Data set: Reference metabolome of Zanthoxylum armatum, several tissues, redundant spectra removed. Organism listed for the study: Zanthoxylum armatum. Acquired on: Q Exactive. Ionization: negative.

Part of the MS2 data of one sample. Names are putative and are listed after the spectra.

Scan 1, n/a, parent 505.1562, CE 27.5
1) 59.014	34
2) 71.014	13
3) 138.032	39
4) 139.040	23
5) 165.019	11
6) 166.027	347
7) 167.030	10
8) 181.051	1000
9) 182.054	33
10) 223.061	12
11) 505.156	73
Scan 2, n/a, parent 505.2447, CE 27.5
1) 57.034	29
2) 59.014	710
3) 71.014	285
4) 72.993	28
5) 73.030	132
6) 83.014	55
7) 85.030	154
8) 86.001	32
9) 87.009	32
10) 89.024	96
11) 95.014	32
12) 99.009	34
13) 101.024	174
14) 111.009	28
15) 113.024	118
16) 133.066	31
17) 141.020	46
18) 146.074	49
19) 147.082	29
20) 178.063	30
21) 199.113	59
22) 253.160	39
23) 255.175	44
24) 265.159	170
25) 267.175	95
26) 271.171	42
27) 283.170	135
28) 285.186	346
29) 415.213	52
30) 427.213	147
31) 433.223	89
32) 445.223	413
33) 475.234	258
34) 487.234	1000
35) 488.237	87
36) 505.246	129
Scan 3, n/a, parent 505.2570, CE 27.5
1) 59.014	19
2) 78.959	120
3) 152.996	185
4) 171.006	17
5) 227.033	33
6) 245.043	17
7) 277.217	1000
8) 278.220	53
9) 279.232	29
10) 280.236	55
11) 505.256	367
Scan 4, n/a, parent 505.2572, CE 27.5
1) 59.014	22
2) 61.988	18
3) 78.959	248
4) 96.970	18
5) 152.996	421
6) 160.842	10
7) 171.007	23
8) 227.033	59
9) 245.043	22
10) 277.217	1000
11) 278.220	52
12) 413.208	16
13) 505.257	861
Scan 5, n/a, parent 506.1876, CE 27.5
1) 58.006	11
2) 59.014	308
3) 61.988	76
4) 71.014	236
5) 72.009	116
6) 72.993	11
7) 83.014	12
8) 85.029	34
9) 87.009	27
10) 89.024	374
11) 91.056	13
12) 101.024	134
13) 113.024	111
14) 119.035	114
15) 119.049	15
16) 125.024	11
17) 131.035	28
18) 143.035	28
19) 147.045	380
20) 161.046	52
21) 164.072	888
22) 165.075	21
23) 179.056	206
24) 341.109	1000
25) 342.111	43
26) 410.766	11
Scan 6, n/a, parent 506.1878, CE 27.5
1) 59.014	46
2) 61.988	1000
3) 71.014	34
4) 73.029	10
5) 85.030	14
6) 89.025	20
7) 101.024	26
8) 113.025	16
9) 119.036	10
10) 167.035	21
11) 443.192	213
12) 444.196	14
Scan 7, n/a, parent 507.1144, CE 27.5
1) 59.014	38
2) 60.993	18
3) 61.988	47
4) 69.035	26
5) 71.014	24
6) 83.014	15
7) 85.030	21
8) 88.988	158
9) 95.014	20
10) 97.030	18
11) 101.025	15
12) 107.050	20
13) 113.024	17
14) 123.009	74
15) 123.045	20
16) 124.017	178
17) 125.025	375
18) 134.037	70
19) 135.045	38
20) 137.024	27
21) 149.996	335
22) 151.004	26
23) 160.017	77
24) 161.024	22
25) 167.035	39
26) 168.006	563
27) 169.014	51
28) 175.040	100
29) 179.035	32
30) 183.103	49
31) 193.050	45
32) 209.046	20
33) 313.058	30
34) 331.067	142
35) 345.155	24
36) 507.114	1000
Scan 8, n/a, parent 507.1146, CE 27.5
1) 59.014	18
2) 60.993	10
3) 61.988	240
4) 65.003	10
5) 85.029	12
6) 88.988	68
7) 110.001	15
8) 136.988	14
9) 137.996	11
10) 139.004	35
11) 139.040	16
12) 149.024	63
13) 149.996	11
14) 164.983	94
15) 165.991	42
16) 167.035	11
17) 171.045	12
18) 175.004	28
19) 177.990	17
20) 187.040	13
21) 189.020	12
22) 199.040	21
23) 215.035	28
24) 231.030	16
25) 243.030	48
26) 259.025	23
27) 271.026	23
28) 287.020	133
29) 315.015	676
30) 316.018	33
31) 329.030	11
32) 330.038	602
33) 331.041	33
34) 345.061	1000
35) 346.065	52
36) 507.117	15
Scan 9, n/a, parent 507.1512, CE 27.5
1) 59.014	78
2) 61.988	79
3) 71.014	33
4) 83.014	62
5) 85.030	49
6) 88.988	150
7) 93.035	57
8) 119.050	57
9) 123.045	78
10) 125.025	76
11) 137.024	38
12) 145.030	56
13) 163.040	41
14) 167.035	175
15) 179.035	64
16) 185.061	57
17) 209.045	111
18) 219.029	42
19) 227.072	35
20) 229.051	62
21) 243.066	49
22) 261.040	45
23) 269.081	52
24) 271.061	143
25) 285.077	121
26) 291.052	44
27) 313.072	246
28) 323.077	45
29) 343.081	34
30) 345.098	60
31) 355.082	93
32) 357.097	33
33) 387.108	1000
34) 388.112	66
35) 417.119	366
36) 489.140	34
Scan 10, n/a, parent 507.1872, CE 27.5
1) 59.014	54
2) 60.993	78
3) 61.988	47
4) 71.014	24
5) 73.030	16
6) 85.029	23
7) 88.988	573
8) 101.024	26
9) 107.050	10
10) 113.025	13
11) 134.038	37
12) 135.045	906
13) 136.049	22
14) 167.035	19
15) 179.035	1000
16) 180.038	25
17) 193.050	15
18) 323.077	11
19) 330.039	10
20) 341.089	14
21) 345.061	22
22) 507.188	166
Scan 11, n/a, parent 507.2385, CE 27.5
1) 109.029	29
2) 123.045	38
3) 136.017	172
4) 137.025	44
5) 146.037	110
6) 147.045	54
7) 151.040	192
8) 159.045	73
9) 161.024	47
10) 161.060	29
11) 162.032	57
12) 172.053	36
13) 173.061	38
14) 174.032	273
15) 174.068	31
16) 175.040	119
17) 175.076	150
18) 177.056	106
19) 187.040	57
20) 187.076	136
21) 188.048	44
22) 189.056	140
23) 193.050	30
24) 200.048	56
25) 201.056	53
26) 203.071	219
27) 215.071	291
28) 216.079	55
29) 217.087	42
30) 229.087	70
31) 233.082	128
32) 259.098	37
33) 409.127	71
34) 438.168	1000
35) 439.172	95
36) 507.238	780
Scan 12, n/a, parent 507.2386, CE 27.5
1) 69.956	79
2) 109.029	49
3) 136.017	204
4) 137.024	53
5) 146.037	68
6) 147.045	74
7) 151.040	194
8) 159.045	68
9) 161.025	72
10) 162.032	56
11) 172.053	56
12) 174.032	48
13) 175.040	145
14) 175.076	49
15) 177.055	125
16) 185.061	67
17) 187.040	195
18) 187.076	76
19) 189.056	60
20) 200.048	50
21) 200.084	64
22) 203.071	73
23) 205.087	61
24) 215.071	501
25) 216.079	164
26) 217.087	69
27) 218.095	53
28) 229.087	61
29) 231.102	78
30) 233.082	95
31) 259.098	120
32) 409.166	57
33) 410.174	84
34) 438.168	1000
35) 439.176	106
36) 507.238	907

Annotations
1 (505.1562): Likely formula C21H30O14 ([M-H]-, ion C21H29O14-). Likely class: Organooxygen compounds.
Ranked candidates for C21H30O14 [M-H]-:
- Echisoside, COc1cc(O)c(C(C)=O)c(OC2OC(COC3OC(CO)C(O)C(O)C3O)C(O)C(O)C2O)c1: 0.21
- COc1cc(O)c(C(C)=O)c(OC2OC(CO)C(O)C(O)C2OC2OC(CO)C(O)C(O)C2O)c1 (in silico): 0.13
- none of these: 0.66
Annotated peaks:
- 166.027 C8H6O4-•
- 181.051 C9H9O4-
- 505.156 precursor
2 (505.2447): The ion is C27H37O9-. (p = 0.99).
Annotated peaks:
- 59.014 C2H3O2-
- 71.014 C3H3O2-
- 73.030 C3H5O2-
- 83.014 C4H3O2-
- 85.030 C4H5O2-
- 89.024 C3H5O3-
- 101.024 C4H5O3-
- 113.024 C5H5O3-
- 141.020 C6H5O4-
- 199.113 C14H15O-
- 255.175 C18H23O-
- 265.159 C19H21O-
- 267.175 C19H23O-
- 271.171 C18H23O2-
- 283.170 C19H23O2-
- 285.186 C19H25O2-
- 415.213 C24H31O6-
- 427.213 C25H31O6-
- 433.223 C24H33O7-
- 445.223 C25H33O7-
- 475.234 C26H35O8-
- 487.234 C27H35O8-
- 505.246 precursor
3 (505.2570): Fragments are those of a lysophosphatidylglycerol. Mass fits LPG 18:3, C24H43O9P, as [M-H]-.
Annotated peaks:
- 78.959 O3P-
- 152.996 C3H6O5P-
- 277.217 C18H29O2-
- 505.256 precursor
4 (505.2572): LPG 18:3, C24H43O9P, [M-H]-; lysophosphatidylglycerol by its class-specific fragments.
Annotated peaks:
- 78.959 O3P-
- 152.996 C3H6O5P-
- 227.033 C6H12O7P-
- 277.217 C18H29O2-
- 505.257 precursor
5 (506.1876): Level 4: C21H32NO13-.
Annotated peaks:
- 59.014 C2H3O2-
- 71.014 C3H3O2-
- 72.009 C2H2NO2-
- 89.024 C3H5O3-
- 101.024 C4H5O3-
- 113.024 C5H5O3-
- 119.035 C4H7O4-
- 147.045 C9H7O2-
- 161.046 C6H9O5-
- 164.072 C9H10NO2-
- 179.056 C6H11O6-
- 341.109 C12H21O11-
6 (506.1878): The ion is best explained as C21H32NO13-.
Annotated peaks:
- 59.014 C2H3O2-
7 (507.1144): Likely formula C23H24O13 ([M-H]-, ion C23H23O13-). (p = 0.98).
Annotated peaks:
- 59.014 C2H3O2-
- 69.035 C4H5O-
- 71.014 C3H3O2-
- 88.988 C2HO4-
- 124.017 C6H4O3-•
- 125.025 C6H5O3-
- 134.037 C8H6O2-•
- 135.045 C8H7O2-
- 137.024 C7H5O3-
- 167.035 C8H7O4-
- 168.006 C7H4O5-•
- 169.014 C7H5O5-
- 175.040 C10H7O3-
- 179.035 C9H7O4-
- 183.103 C10H15O3-
- 313.058 C13H13O9-
- 331.067 C13H15O10-
- 507.114 precursor
8 (507.1146): The ion is C23H23O13-. Likely class: Flavonoids. (p = 1.00).
Annotated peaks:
- 88.988 C2HO4-
- 149.024 C8H5O3-
- 243.030 C13H7O5-
- 330.038 C16H10O8-•
- 345.061 C17H13O8-
- 507.117 precursor
9 (507.1512): Likely formula C24H28O12 ([M-H]-, ion C24H27O12-).
Annotated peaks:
- 59.014 C2H3O2-
- 83.014 C4H3O2-
- 85.030 C4H5O2-
- 88.988 C2HO4-
- 93.035 C6H5O-
- 119.050 C8H7O-
- 123.045 C7H7O2-
- 125.025 C6H5O3-
- 145.030 C9H5O2-
- 163.040 C9H7O3-
- 167.035 C8H7O4-
- 179.035 C9H7O4-
- 185.061 C12H9O2-
- 209.045 C10H9O5-
- 229.051 C13H9O4-
- 261.040 C13H9O6-
- 271.061 C15H11O5-
- 285.077 C16H13O5-
- 291.052 C14H11O7-
- 313.072 C17H13O6-
- 323.077 C15H15O8-
- 345.098 C18H17O7-
- 387.108 C20H19O8-
- 417.119 C21H21O9-
10 (507.1872): Likely formula C25H32O11 ([M-H]-, ion C25H31O11-).
Ranked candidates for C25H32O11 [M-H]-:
- CC(C)(O)C1CC=C(C(=O)OCC2OC(Oc3ccc(C=CC(=O)O)cc3O)C(O)C(O)C2O)CC1 (in silico): 0.07
- C=CC(C)(O)CCC=C(C)C(=O)OCC1OC(Oc2ccc(C=CC(=O)O)cc2O)C(O)C(O)C1O (in silico): 0.03
- CC(C)(O)C1CC=C(C(=O)OCC2OC(Oc3cc(C=CC(=O)O)ccc3O)C(O)C(O)C2O)CC1 (in silico): 0.03
- none of these: 0.87
Annotated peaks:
- 59.014 C2H3O2-
- 60.993 CHO3-
- 88.988 C2HO4-
- 135.045 C8H7O2-
- 179.035 C9H7O4-
- 507.188 precursor
11 (507.2385): Likely formula C30H36O7 ([M-H]-, ion C30H35O7-).
Annotated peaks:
- 136.017 C7H4O3-•
- 137.025 C7H5O3-
- 146.037 C9H6O2-•
- 147.045 C9H7O2-
- 151.040 C8H7O3-
- 159.045 C10H7O2-
- 161.024 C9H5O3-
- 174.032 C10H6O3-•
- 175.040 C10H7O3-
- 175.076 C11H11O2-
- 177.056 C10H9O3-
- 187.040 C11H7O3-
- 187.076 C12H11O2-
- 189.056 C11H9O3-
- 201.056 C12H9O3-
- 203.071 C12H11O3-
- 215.071 C13H11O3-
- 217.087 C13H13O3-
- 229.087 C14H13O3-
- 233.082 C13H13O4-
- 438.168 C25H26O7-•
- 507.238 precursor
12 (507.2386): Likely formula C30H36O7 ([M-H]-, ion C30H35O7-). (p = 0.97).
Annotated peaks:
- 109.029 C6H5O2-
- 136.017 C7H4O3-•
- 137.024 C7H5O3-
- 147.045 C9H7O2-
- 151.040 C8H7O3-
- 159.045 C10H7O2-
- 161.025 C9H5O3-
- 175.040 C10H7O3-
- 175.076 C11H11O2-
- 177.055 C10H9O3-
- 185.061 C12H9O2-
- 187.040 C11H7O3-
- 187.076 C12H11O2-
- 189.056 C11H9O3-
- 203.071 C12H11O3-
- 205.087 C12H13O3-
- 215.071 C13H11O3-
- 216.079 C13H12O3-•
- 231.102 C14H15O3-
- 233.082 C13H13O4-
- 259.098 C15H15O4-
- 409.166 C24H25O6-
- 438.168 C25H26O7-•
- 439.176 C25H27O7-
- 507.238 precursor
